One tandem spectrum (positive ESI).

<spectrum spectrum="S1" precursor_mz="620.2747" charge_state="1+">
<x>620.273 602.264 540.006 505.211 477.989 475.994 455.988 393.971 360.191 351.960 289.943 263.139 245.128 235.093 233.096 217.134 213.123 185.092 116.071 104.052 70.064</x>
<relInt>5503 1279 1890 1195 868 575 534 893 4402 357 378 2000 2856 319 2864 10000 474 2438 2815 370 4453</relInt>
<ann>"C29H42N5O8S+ precursor" "C29H40N5O7S+ (loss of H2O)" "" "C24H33N4O6S+" "" "" "" "" "" "" "" "C14H19N2O3+" "C14H17N2O2+" "" "" "C13H17N2O+" "C10H17N2O3+" "C8H13N2O3+" "C5H10NO2+" "" "C4H8N+"</ann>
</spectrum>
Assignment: Likely formula C29H41N5O8S ([M+H]+, ion C29H42N5O8S+). Class: Polypeptides. Confidence 0.97. RT = 350 s.
Possible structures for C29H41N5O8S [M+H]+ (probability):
- CSCCC(NC(=O)C(N)CCC(=O)O)C(=O)N1CCCC1C(=O)NC(Cc1ccccc1)C(=O)N1CCCC1C(=O)O (in silico) (0.22)
- other (0.78)

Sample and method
Organism: Burkholderia thailandensis
Acquired on: impact II
Preparation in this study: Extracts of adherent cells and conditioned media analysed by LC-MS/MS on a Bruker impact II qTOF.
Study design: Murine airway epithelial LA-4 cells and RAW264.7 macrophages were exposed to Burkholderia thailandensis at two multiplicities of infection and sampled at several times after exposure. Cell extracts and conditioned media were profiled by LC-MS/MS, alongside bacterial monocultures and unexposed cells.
Material: bacterial culture extract
Strain: E264
Data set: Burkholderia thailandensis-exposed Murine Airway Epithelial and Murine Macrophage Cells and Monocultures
